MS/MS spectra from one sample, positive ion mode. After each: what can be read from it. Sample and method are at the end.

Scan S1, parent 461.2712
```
> 371.2394:1%
> 389.2496:22% C18H38NaO7+
> 390.2531:4%
> 461.2702:100% C21H42NaO9+ precursor
```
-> Ion C21H42NaO9+, likely [M+Na]+ of C21H42O9; structure open. Estimated probability 0.99. RT = 6.5 min.
Chance of each structure for C21H42O9 [M+Na]+: CCCCCCOCCOCCOCCOCCOCCOCCOCCC(=O)O, p=49%; CC(O)COC(C)COC(C)COC(C)COC(C)COC(C)COCCC(=O)O, p=4%; CC(O)COC(C)COC(C)COC(C)COC(C)COC(C)COC(C)C(=O)O (in silico), p=4%; something else, p=43%

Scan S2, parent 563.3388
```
> 331.1692:1%
> 490.2966:1%
> 491.3162:20% C23H48NaO9+
> 492.3165:2%
> 505.3381:1%
> 531.2147:1%
> 563.3373:100% C26H52NaO11+ precursor
```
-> Ion C26H52NaO11+, likely [M+Na]+ of C26H52O11; structure open. Class: Carboxylic acids and derivatives. Estimated probability 0.96. RT = 7.2 min.
Chance of each structure for C26H52O11 [M+Na]+: CCCCCCCOCCOCCOCCOCCOCCOCCOCCOCCOCCC(=O)O, p=48%; something else, p=52%

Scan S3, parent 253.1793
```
> 83.0850:5% C6H11+
> 107.0849:13% C8H11+
> 109.1006:7% C8H13+
> 111.0434:8% C6H7O2+
> 111.0799:8% C7H11O+
> 113.0591:4%
> 121.1006:5% C9H13+
> 123.0798:3% C8H11O+
> 123.1162:4% C9H15+
> 125.0955:19% C8H13O+
> 127.1111:6%
> 133.1006:4% C10H13+
> 135.0798:24% C9H11O+
> 135.1162:3% C10H15+
> 137.0955:11% C9H13O+
> 149.1318:5% C11H17+
> 151.1111:5% C10H15O+
> 159.1162:18% C12H15+
> 173.1318:7% C13H17+
> 175.1111:8% C12H15O+
> 175.1474:26% C13H19+
> 177.1266:30% C12H17O+
> 189.1630:8%
> 193.1579:42% C13H21O+
> 199.1473:9%
> 217.1578:100% C15H21O+
> 235.1683:47% C15H23O2+
> 253.1765:17% C15H25O3+ precursor
```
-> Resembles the [M+H-H2O]+ spectrum of 5-hydroxyculmorin (CC1(C)C(O)CCC2(C)C3C(O)CC2(C)C(O)C31, m/z 237.1849); the precursor differs by +O. That gives C15H25O3+. Suggests an extra oxygen (hydroxylated or oxidized form). The formula is firmer than the structure. RT = 7.8 min

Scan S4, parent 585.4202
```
> 57.0337:4%
> 59.0463:14%
> 59.0493:100% C3H7O+
> 70.0269:2%
> 77.0595:2%
> 81.0700:2%
> 87.0437:3%
> 97.0647:5% C6H9O+
> 99.0803:7% C6H11O+
> 101.0590:12% C5H9O2+
> 101.0958:5% C6H13O+
> 103.0746:73% C5H11O2+
> 109.8608:2%
> 115.0745:16% C6H11O2+
> 117.0902:55% C6H13O2+
> 135.0802:3%
> 161.1165:18% C8H17O3+
> 173.0949:2%
> 175.1322:10% C9H19O3+
> 184.0734:4%
> 203.1037:2%
> 219.1581:2%
> 297.1186:2%
> 363.1377:2%
> 417.9305:2%
> 459.0254:2%
> 521.9568:2%
> 541.2704:2%
```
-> Ion formula C29H61O11+; adduct and structure open. Estimated probability 0.98. RT = 7.8 min

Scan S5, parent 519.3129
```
> 429.2812:1%
> 447.2906:20% C21H44NaO8+
> 448.2939:4%
> 519.3113:100% C24H48NaO10+ precursor
```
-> Ion C24H48NaO10+, likely [M+Na]+ of C24H48O10; structure open. Class: Carboxylic acids and derivatives. Estimated probability 0.97. RT = 7.2 min.
Chance of each structure for C24H48O10 [M+Na]+: CCCCCCCOCCOCCOCCOCCOCCOCCOCCOCCC(=O)O, p=39%; CC(O)COC(C)COC(C)COC(C)COC(C)COC(C)COC(C)COCCC(=O)O, p=6%; something else, p=55%

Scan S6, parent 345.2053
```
> 119.0850:5% C9H11+
> 121.1006:6% C9H13+
> 135.0805:5% C9H11O+
> 159.0798:5% C11H11O+
> 161.0956:5% C11H13O+
> 165.0902:21% C10H13O2+
> 201.1268:4% C14H17O+
> 229.1225:5%
> 243.1377:5% C16H19O2+
> 243.1733:4% C17H23O+
> 253.1576:9% C18H21O+
> 257.1143:6%
> 257.1527:7% C17H21O2+
> 271.1693:7%
> 281.1535:5%
> 281.1893:5% C20H25O+
> 285.1472:8% C18H21O3+
> 285.1813:7%
> 299.1631:11% C19H23O3+
> 299.2006:7%
> 309.1481:4%
> 309.1833:7% C21H25O2+
> 313.1396:4%
> 313.1789:5% C20H25O3+
> 327.1584:15%
> 327.1948:18% C21H27O3+
> 327.2307:6%
> 345.2043:100% C21H29O4+ precursor
```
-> Ion formula C21H29O4+; adduct and structure open. Estimated probability 1.00. RT = 7.7 min

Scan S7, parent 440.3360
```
> 95.0847:1% C7H11+
> 102.0543:3% C4H8NO2+
> 107.0844:1% C8H11+
> 109.1001:2% C8H13+
> 115.0744:1% C6H11O2+
> 121.1002:2% C9H13+
> 135.1157:1% C10H15+
> 137.0952:8% C9H13O+
> 145.0845:1% C7H13O3+
> 155.1055:2% C9H15O2+
> 163.1104:1% C11H15O+
> 178.1572:1% C12H20N+
> 184.1320:3% C10H18NO2+
> 194.1892:1% C13H24N+
> 206.1888:1% C14H24N+
> 268.2254:2% C16H30NO2+
> 280.2271:2%
> 306.2431:2%
> 330.2771:5% C22H36NO+
> 348.2877:14% C22H38NO2+
> 360.3244:2% C24H42NO+
> 366.2979:20% C22H40NO3+
> 378.3349:5% C24H44NO2+
> 386.3038:1% C25H40NO2+
> 396.3437:1%
> 404.3160:4%
> 422.3240:15% C25H44NO4+
> 440.3344:100% C25H46NO5+ precursor
```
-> Ion formula C25H46NO5+; adduct and structure open. Estimated probability 0.97. RT = 7.0 min

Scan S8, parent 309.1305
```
> 113.0589:3%
> 123.0797:3%
> 139.0746:3%
> 167.1061:4% C10H15O2+
> 182.0926:3%
> 189.0881:2%
> 227.1256:3%
> 245.1523:3%
> 249.1084:100% C12H18NaO4+
> 249.1465:3%
> 251.1246:2%
> 263.1591:3%
> 273.1460:3%
> 281.1517:2%
> 291.1567:6%
> 309.1270:42% C14H22NaO6+ precursor
```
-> Ion C14H22NaO6+, likely [M+Na]+ of C14H22O6; structure open. Estimated probability 0.99. RT = 6.3 min

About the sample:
Source given for the study: environmental samples
Mass spectrometer: LTQ Orbitrap Elite
Material: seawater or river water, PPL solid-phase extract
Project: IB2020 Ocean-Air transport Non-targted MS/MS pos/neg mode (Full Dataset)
